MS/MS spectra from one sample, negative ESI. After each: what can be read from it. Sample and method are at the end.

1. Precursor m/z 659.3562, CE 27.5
59.0136|3
61.9881|8
78.9590|100 [O3P-]
83.0501|3
96.9695|8 [H2O4P-]
125.0246|2
152.9957|57 [C3H6O5P-]
163.1128|3
195.1389|7 [C12H19O2-]
209.1180|63 [C12H17O3-]
210.1222|3
227.1286|8 [C12H19O4-]
255.2323|8
277.2166|8
295.2275|26 [C18H31O3-]
363.1210|33 [C15H24O8P-]
381.1306|7
423.2520|6 [C20H40O7P-]
431.2202|11 [C21H36O7P-]
449.2312|4 [C21H38O8P-]
577.2675|2
659.3555|78 [precursor]
Call: Ion formula C33H56O11P-; adduct and structure open. Likely class: Glycerophospholipids.

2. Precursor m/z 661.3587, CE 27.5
55.0186|1
57.0345|5 [C3H5O-]
59.0138|4 [C2H3O2-]
61.9881|1
68.9980|1
71.0137|6 [C3H3O2-]
72.9931|2 [C2HO3-]
75.0087|31 [C2H3O3-]
83.0138|1 [C4H3O2-]
85.0294|24 [C4H5O2-]
87.0086|2 [C3H3O3-]
95.0138|3 [C5H3O2-]
99.0087|2 [C4H3O3-]
112.0163|1
113.0244|12 [C5H5O3-]
115.0035|1
116.0111|1
129.0192|1
157.0139|1
175.0246|1
599.3590|1
661.3585|100 [precursor]
Call: Likely formula C36H54O11 ([M-H]-, ion C36H53O11-).

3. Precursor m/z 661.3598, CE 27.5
55.0187|1 [C3H3O-]
57.0344|6 [C3H5O-]
59.0138|8 [C2H3O2-]
61.9883|1
71.0138|8 [C3H3O2-]
72.9930|3 [C2HO3-]
75.0087|23 [C2H3O3-]
85.0294|23 [C4H5O2-]
87.0085|3 [C3H3O3-]
89.0244|1 [C3H5O3-]
95.0137|4 [C5H3O2-]
99.0087|3 [C4H3O3-]
113.0245|10 [C5H5O3-]
116.0118|3
117.0191|3 [C4H5O4-]
171.1024|5
211.1338|7
423.3264|3
441.3368|6 [C29H45O3-]
485.3255|2
495.3471|1
661.3586|100 [precursor]
Call: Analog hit: Monoglucuronylglycyrrhetinic acid | CC1(C(=O)O)CCC2(C)CCC3(C)C(=CC(=O)C4C5(C)CCC(OC6OC(C(=O)O)C(O)C(O)C6O)C(C)(C)C5CCC43C)C2C1 | [M-H]- | delta +15.9949 | +O. So [M-H]- of C36H54O11. Suggests an extra oxygen (hydroxylated or oxidized form). The link is tentative.

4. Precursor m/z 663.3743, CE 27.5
55.0186|1 [C3H3O-]
59.0137|9 [C2H3O2-]
61.9883|2
71.0138|9 [C3H3O2-]
72.9929|1 [C2HO3-]
73.0294|7 [C3H5O2-]
75.0085|1 [C2H3O3-]
83.0137|2 [C4H3O2-]
85.0294|4 [C4H5O2-]
89.0244|3 [C3H5O3-]
95.0138|1 [C5H3O2-]
96.9601|2
99.0089|1 [C4H3O3-]
101.0244|7 [C4H5O3-]
113.0245|4 [C5H5O3-]
119.0347|1 [C4H7O4-]
161.0454|1 [C6H9O5-]
439.3217|1 [C29H43O3-]
485.2898|1
501.3214|3 [C30H45O6-]
647.3417|3
663.3745|100 [precursor]
Call: Ion formula C36H55O11-; adduct and structure open.

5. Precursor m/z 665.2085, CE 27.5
59.0137|3
71.0137|2
96.9600|5
137.0244|8 [C7H5O3-]
151.0036|19
152.0476|3
166.0270|57 [C8H6O4-•]
167.0331|3
181.0505|65 [C9H9O4-]
182.0542|4
387.1082|13 [C20H19O8-]
402.1323|8
417.1551|100 [C22H25O8-]
418.1581|11
Call: Likely formula C31H38O16 ([M-H]-, ion C31H37O16-). Likely class: Lignan glycosides.
Ranked candidates for C31H38O16 [M-H]-: 0.16 COc1cc(C2OCC3C(c4cc(OC)c(OC5OC(COC(=O)CC(=O)O)C(O)C(O)C5O)c(OC)c4)OCC23)cc(OC)c1O (in silico) | 0.84 not listed

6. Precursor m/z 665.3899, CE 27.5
57.0343|1 [C3H5O-]
59.0138|6 [C2H3O2-]
61.9881|1
71.0138|9 [C3H3O2-]
72.9930|3 [C2HO3-]
73.0295|5 [C3H5O2-]
83.0136|3 [C4H3O2-]
85.0295|7 [C4H5O2-]
89.0243|1 [C3H5O3-]
95.0138|2 [C5H3O2-]
99.0088|2 [C4H3O3-]
101.0245|10 [C4H5O3-]
109.0660|1 [C7H9O-]
113.0244|5 [C5H5O3-]
161.0448|2
177.1280|4 [C12H17O-]
191.1438|3 [C13H19O-]
193.1597|4 [C13H21O-]
221.1552|5 [C14H21O2-]
237.1495|2 [C14H21O3-]
265.1807|1 [C16H25O3-]
665.3901|100 [precursor]
Call: Ion formula C36H57O11-; adduct and structure open.

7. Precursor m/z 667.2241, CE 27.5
137.0246|2
151.0400|3
163.0400|3
175.0400|11 [C10H7O3-]
180.0427|6
188.0482|3
189.0557|5 [C11H9O3-]
190.0635|16 [C11H10O3-•]
191.0712|10 [C11H11O3-]
193.0505|7 [C10H9O4-]
194.0582|7
205.0867|15 [C12H13O3-]
207.0662|6 [C11H11O4-]
208.0740|11 [C11H12O4-•]
222.0891|2
389.1605|100 [C21H25O7-]
390.1639|10
419.1714|6 [C22H27O8-]
Call: Likely formula C31H40O16 ([M-H]-, ion C31H39O16-).

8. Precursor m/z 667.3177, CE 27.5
58.0060|3
59.0138|57 [C2H3O2-]
71.0138|39 [C3H3O2-]
72.9931|3 [C2HO3-]
73.0294|5 [C3H5O2-]
83.0138|3 [C4H3O2-]
85.0295|10 [C4H5O2-]
87.0089|2
89.0244|35 [C3H5O3-]
95.0138|3 [C5H3O2-]
96.9601|16
99.0088|3 [C4H3O3-]
101.0244|26 [C4H5O3-]
113.0245|13 [C5H5O3-]
119.0350|13 [C4H7O4-]
131.0346|2
161.0453|3 [C6H9O5-]
179.0558|3 [C6H11O6-]
305.1061|4
487.2553|7 [C24H39O10-]
535.2770|8 [C25H43O12-]
667.3177|100 [precursor]
Call: Likely formula C30H52O16 ([M-H]-, ion C30H51O16-).

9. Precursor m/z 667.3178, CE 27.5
58.0059|2
59.0138|61 [C2H3O2-]
71.0138|39 [C3H3O2-]
72.9930|3 [C2HO3-]
73.0294|5 [C3H5O2-]
83.0138|2 [C4H3O2-]
85.0295|9 [C4H5O2-]
87.0085|2
89.0244|33 [C3H5O3-]
95.0139|3 [C5H3O2-]
96.9601|24
99.0086|2
101.0244|24 [C4H5O3-]
113.0245|14 [C5H5O3-]
119.0350|10 [C4H7O4-]
125.0243|2
161.0452|2
179.0559|2 [C6H11O6-]
305.1065|4
487.2537|7
535.2773|7 [C25H43O12-]
667.3175|100 [precursor]
Call: Likely formula C30H52O16 ([M-H]-, ion C30H51O16-).

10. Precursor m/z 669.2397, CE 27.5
59.0138|4
71.0138|2
96.9602|4
124.0166|2
125.0243|5 [C6H5O3-]
137.0243|13 [C7H5O3-]
138.0326|4
139.0401|5 [C7H7O3-]
151.0399|4 [C8H7O3-]
152.0479|3
165.0555|2
177.0552|4
180.0427|4
181.0505|9 [C9H9O4-]
194.0584|4
195.0660|17 [C10H11O4-]
209.0815|3
361.1294|4
391.1394|11 [C20H23O8-]
406.1626|15 [C21H26O8-•]
421.1864|100 [C22H29O8-]
422.1900|10
Call: Likely formula C31H42O16 ([M-H]-, ion C31H41O16-). Likely class: Lignan glycosides.

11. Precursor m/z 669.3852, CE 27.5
59.0137|2 [C2H3O2-]
71.0138|2
96.9598|2
149.0607|6 [C9H9O2-]
150.0686|43 [C9H10O2-•]
151.0726|2
163.0765|10 [C10H11O2-]
164.0842|6 [C10H12O2-•]
176.0843|1
178.0999|3
179.1076|12 [C11H15O2-]
327.2174|5 [C18H31O5-]
446.3032|10 [C27H42O5-•]
460.3206|1
461.3269|11 [C28H45O5-]
462.3307|2
488.3152|2
489.3205|2
506.3241|2
507.3319|27 [C29H47O7-]
508.3360|4
669.3854|100 [precursor]
Call: Likely formula C35H58O12 ([M-H]-, ion C35H57O12-).

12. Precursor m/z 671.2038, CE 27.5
59.0138|3
71.0138|11 [C3H3O2-]
73.0295|4
85.0295|5 [C4H5O2-]
101.0244|7 [C4H5O3-]
108.0216|2
109.0296|3
113.0244|7 [C5H5O3-]
121.0296|2
122.0374|100 [C7H6O2-•]
123.0457|16 [C7H7O2-]
137.0243|2
161.0455|15 [C6H9O5-]
165.0555|6 [C9H9O3-]
167.0346|2
177.0556|3
285.0980|4 [C13H17O7-]
329.0876|76 [C14H17O9-]
330.0894|4
Call: The ion is best explained as C26H39O20-.

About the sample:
Study organism: Camellia sinensis
MS platform: Q Exactive
Study: Reference metabolome of Camellia sinensis, several tissues, redundant spectra removed
